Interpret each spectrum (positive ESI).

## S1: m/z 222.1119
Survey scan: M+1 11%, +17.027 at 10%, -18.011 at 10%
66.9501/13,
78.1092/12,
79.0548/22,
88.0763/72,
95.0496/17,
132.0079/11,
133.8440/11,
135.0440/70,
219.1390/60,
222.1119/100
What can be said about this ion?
C12H16NO3+; most likely C12H15NO3 as [M+H]+. No structure assigned. (p = 0.93). Observed at 190 s. Collision energy 40.
Ranked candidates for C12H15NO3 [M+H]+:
2-morpholin-4-yl-2-phenylacetic acid, O=C(O)C(c1ccccc1)N1CCOCC1, p=0.30
not listed, p=0.70
Fragment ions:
79.0548 C6H7+
88.0763 C4H10NO+
95.0496 C6H7O+
135.0440 C8H7O2+ (C4H9NO lost)
222.1119 precursor

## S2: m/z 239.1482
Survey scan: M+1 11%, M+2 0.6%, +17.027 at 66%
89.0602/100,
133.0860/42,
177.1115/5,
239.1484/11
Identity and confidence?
Composition C10H23O6+; not identified further. Likely class: Organooxygen compounds. (p = 1.00). Observed at 204 s. Collision energy 40.
Fragment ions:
89.0602 C4H9O2+
133.0860 C6H13O3+
239.1484 precursor

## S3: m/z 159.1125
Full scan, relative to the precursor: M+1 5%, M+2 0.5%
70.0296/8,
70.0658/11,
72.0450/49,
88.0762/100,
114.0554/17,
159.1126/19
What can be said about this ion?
C7H15N2O2+; most likely C7H14N2O2 as [M+H]+. No structure assigned. (p = 0.99). Observed at 204 s. Collision energy 40.
Ranked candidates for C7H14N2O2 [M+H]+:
N-ethylmorpholine-4-carboxamide, CCNC(=O)N1CCOCC1, p=0.35
not listed, p=0.65
Fragment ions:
70.0296 C3H4NO+ (C4H11NO lost)
70.0658 C4H8N+ (C3H7NO2 lost)
72.0450 C3H6NO+ (C4H9NO lost)
88.0762 C4H10NO+ (C3H5NO lost)
114.0554 C5H8NO2+ (C2H7N lost)
159.1126 precursor

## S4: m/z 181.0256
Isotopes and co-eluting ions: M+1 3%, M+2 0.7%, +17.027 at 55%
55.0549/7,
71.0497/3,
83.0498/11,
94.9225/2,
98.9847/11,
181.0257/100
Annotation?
Composition C5H10O5P+; not identified further. (p = 0.96). Observed at 226 s. Collision energy 40.
Ranked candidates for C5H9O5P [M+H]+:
O=P12OCC(CO)(CO1)CO2, p=0.31
O=P1(O)OCC2(COC2)CO1 (in silico), p=0.06
not listed, p=0.63
Fragment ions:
55.0549 C4H7+
71.0497 C4H7O+
83.0498 C5H7O+ (H3PO4 lost)
98.9847 H4O4P+ (C5H6O lost)
181.0257 precursor

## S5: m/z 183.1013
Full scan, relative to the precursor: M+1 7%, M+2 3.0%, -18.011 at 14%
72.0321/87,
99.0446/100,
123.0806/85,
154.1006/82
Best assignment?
Composition C10H15O3+; not identified further. (p = 0.93). Observed at 194 s. Collision energy 40.
Fragment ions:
99.0446 C5H7O2+ (C5H8O lost)
123.0806 C8H11O+ (C2H4O2 lost)

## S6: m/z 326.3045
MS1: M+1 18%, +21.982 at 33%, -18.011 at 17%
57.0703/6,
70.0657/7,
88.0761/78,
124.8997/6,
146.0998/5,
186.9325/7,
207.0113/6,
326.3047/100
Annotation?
Composition C20H40NO2+; not identified further. (p = 1.00). Observed at 167 s. Collision energy 40.
Ranked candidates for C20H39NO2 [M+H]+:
1-morpholin-4-ylhexadecan-1-one, CCCCCCCCCCCCCCCC(=O)N1CCOCC1, p=0.14
not listed, p=0.86
Fragment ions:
57.0703 C4H9+
70.0657 C4H8N+
88.0761 C4H10NO+
326.3047 precursor

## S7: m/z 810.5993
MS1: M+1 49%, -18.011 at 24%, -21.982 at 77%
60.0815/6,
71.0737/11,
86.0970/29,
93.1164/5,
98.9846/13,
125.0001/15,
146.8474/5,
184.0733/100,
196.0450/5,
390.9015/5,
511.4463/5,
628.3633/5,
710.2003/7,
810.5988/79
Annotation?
Level 3: PC 38:4 | C46H84NO8P | [M+H]+. Sum composition; the individual chains are not resolved. Observed at 164 s. Collision energy 40.
Fragment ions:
60.0815 C3H10N+
86.0970 C5H12N+
98.9846 H4O4P+
125.0001 C2H6O4P+
184.0733 C5H15NO4P+
810.5988 precursor

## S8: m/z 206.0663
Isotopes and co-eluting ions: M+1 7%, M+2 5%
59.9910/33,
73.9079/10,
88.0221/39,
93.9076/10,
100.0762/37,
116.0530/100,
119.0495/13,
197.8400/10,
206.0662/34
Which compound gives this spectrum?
C8H16NOS2+; most likely C8H15NOS2 as [M+H]+. No structure assigned. (p = 0.94). Observed at 180 s. Collision energy 40.
Ranked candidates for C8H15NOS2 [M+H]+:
oxiran-2-ylmethyl N,N-diethylcarbamodithioate, CCN(CC)C(=S)SCC1CO1, p=0.17
2-oxopropyl N,N-diethylcarbamodithioate, CCN(CC)C(=S)SCC(C)=O, p=0.09
not listed, p=0.74
Fragment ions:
59.9910 CH2NS+
88.0221 C3H6NS+
100.0762 C5H10NO+
116.0530 C5H10NS+ (C3H6OS lost)
206.0662 precursor

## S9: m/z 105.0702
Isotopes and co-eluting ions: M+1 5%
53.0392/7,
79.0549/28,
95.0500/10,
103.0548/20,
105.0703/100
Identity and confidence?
Composition C8H9+; not identified further. (p = 1.00). Observed at 170 s. Collision energy 40.
Fragment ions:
53.0392 C4H5+ (C4H4 lost)
79.0549 C6H7+ (C2H2 lost)
105.0703 precursor

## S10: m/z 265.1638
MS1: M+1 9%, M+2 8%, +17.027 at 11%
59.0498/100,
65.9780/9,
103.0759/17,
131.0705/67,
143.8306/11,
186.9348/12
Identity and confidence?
C12H25O6+; most likely C12H24O6 as [M+H]+. No structure assigned. (p = 0.97). Observed at 202 s. Collision energy 40.
Ranked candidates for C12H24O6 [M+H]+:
CC(O)COC(C)COC(C)COC(C)C(=O)O (in silico), p=0.16
2-[2-(2-hydroxypropoxy)propoxy]propyl 2-hydroxypropanoate, CC(O)COC(C)COC(C)COC(=O)C(C)O, p=0.11
CC(CO)OCC(C)OCC(C)OCC(O)C=O, p=0.03
not listed, p=0.70
Fragment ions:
59.0498 C3H7O+
103.0759 C5H11O2+
131.0705 C6H11O3+

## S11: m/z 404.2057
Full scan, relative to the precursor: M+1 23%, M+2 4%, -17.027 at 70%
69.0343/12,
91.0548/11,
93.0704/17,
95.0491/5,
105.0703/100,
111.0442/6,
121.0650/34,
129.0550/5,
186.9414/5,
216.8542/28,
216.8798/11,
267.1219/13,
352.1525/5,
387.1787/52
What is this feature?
C22H30NO6+; most likely C22H26O6 as [M+NH4]+. No structure assigned. (p = 0.95). Observed at 168 s. Collision energy 40.
Ranked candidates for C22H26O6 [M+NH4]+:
Cc1ccc(C2OC3COC(c4ccc(C)cc4)OC3C(C(O)CO)O2)cc1, p=0.47
Cc1cccc(C2OC3COC(c4cccc(C)c4)OC3C(C(O)CO)O2)c1, p=0.06
Cc1ccccc1C1OC2COC(c3ccccc3C)OC2C(C(O)CO)O1, p=0.05
Cc1ccc(C2OCC(C3OC(c4ccc(C)cc4)OC3C(O)CO)O2)cc1, p=0.04
not listed, p=0.38
Fragment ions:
69.0343 C4H5O+
91.0548 C7H7+
93.0704 C7H9+
95.0491 C6H7O+
105.0703 C8H9+
111.0442 C6H7O2+
121.0650 C8H9O+
129.0550 C6H9O3+

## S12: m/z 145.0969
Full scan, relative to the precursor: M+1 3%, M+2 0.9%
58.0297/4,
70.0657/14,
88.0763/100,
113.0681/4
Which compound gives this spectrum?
C6H13N2O2+; most likely C6H12N2O2 as [M+H]+. No structure assigned. (p = 0.99). Observed at 216 s. Collision energy 40.
Fragment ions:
58.0297 C2H4NO+ (C4H9NO lost)
70.0657 C4H8N+ (C2H5NO2 lost)
88.0763 C4H10NO+ (C2H3NO lost)

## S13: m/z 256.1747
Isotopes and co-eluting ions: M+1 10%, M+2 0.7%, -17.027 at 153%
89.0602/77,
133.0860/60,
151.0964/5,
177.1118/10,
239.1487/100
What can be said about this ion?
Best structure, with high confidence: pentaethylene glycol, OCCOCCOCCOCCOCCO (C10H22O6, [M+NH4]+). Likely class: Organooxygen compounds. (p = 0.91). Observed at 202 s. Collision energy 40.
Ranked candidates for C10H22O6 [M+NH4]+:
pentaethylene glycol, OCCOCCOCCOCCOCCO, p=0.91
not listed, p=0.09
Fragment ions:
89.0602 C4H9O2+
133.0860 C6H13O3+
151.0964 C6H15O4+
177.1118 C8H17O4+ (C2H9NO2 lost)
239.1487 C10H23O6+ (NH3 lost)

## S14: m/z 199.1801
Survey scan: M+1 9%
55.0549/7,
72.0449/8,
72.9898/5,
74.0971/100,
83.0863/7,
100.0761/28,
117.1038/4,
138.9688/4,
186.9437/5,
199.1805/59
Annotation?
C11H23N2O+; most likely C11H22N2O as [M+H]+. No structure assigned. Likely class: Organic carbonic acids and derivatives. (p = 0.95). Observed at 183 s. Collision energy 40.
Ranked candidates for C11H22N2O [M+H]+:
3-cyclohexyl-1,1-diethylurea, CCN(CC)C(=O)NC1CCCCC1, p=0.20
not listed, p=0.80
Fragment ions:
55.0549 C4H7+
72.0449 C3H6NO+
74.0971 C4H12N+
83.0863 C6H11+
100.0761 C5H10NO+ (C6H13N lost)
199.1805 precursor

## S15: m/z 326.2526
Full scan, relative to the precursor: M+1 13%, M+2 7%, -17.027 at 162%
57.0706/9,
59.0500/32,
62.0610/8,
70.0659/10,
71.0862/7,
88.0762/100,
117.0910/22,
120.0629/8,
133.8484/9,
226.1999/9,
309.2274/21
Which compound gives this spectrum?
Composition C15H36NO6+; not identified further. Likely class: Organooxygen compounds. Another ion of the same compound would help confirm this. (p = 0.98). Observed at 182 s. Collision energy 40.
Fragment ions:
57.0706 C4H9+
59.0500 C3H7O+
71.0862 C5H11+
117.0910 C6H13O2+
309.2274 C15H33O6+ (NH3 lost)

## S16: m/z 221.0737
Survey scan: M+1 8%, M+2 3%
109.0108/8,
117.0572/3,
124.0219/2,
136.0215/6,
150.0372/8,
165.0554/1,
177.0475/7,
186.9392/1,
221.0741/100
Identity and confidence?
Level 2: 2-(4-Morpholinyl)benzothiazole | C11H12N2OS | [M+H]+ | c1ccc2sc(N3CCOCC3)nc2c1. Class: Organoheterocyclic compounds > Benzothiazoles. Observed at 195 s. Collision energy 40.
Fragment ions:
109.0108 C6H5S+
117.0572 C8H7N+•
124.0219 C6H6NS+ (C5H7NO lost)
136.0215 C7H6NS+ (C4H7NO lost)
150.0372 C8H8NS+ (C3H5NO lost)
221.0741 precursor

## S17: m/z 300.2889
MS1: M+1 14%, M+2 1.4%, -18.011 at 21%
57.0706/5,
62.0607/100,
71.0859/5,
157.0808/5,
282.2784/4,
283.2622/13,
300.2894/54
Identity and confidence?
Level 2: Palmitoylethanolamide | C18H37NO2 | [M+H]+ | CCCCCCCCCCCCCCCC(=O)NCCO Lipid shorthand: NAE 16:0. Branching and double-bond position are not determined by this spectrum. Class: Carboximidic acids and derivatives. Observed at 162 s. Collision energy 40.
Fragment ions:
57.0706 C4H9+
62.0607 C2H8NO+
71.0859 C5H11+
300.2894 precursor

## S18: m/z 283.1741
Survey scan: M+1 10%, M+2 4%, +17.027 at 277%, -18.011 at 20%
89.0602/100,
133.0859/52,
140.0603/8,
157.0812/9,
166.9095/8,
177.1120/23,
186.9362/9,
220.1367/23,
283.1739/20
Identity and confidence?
Best structure, with high confidence: Hexaethylene glycol, OCCOCCOCCOCCOCCOCCO (C12H26O7, [M+H]+). (p = 0.91). Observed at 205 s. Collision energy 40.
Ranked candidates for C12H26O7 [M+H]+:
Hexaethylene glycol, OCCOCCOCCOCCOCCOCCO, p=0.91
not listed, p=0.09
Fragment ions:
89.0602 C4H9O2+
133.0859 C6H13O3+
177.1120 C8H17O4+
283.1739 precursor

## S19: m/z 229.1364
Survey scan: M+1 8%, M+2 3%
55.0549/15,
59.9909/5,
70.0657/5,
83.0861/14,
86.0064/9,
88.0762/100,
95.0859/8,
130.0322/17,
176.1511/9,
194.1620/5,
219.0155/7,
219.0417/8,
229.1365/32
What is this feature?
Composition C11H21N2OS+; not identified further. Likely class: Oxazinanes. (p = 1.00). Observed at 185 s. Collision energy 40.
Fragment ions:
55.0549 C4H7+
59.9909 CH2NS+
70.0657 C4H8N+
83.0861 C6H11+
86.0064 C3H4NS+
88.0762 C4H10NO+
95.0859 C7H11+
130.0322 C5H8NOS+ (C6H13N lost)
229.1365 precursor

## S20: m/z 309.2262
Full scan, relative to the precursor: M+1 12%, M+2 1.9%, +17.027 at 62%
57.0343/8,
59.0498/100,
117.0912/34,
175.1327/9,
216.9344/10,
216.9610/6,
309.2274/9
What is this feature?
C15H33O6+; most likely C15H32O6 as [M+H]+. No structure assigned. Likely class: Organooxygen compounds. (p = 0.98). Observed at 182 s. Collision energy 40.
Ranked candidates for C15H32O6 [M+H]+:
PPG (5), CC(O)COC(C)COC(C)COC(C)COC(C)CO, p=0.28
CC(O)COCC(C)OC(C)COCC(C)OC(C)CO, p=0.08
CC(O)COC(C)COCC(C)OCC(C)OCC(C)O, p=0.04
OCCCOCCCOCCCOCCCOCCCO, p=0.03
not listed, p=0.57
Fragment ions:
57.0343 C3H5O+
59.0498 C3H7O+
117.0912 C6H13O2+
175.1327 C9H19O3+
309.2274 precursor

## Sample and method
MS platform: Thermo Q Exactive Orbitrap
Run type: medium control
Material: DMEM with 10% fetal bovine serum
Sample metadata: chromatography: HILIC; SeQuant ZIC-pHILIC 5um polymer, 150x2.1mm; group: DON
Dataset: Identifying a tryptophan derivative in hydrogen peroxide-treated cell culture medium
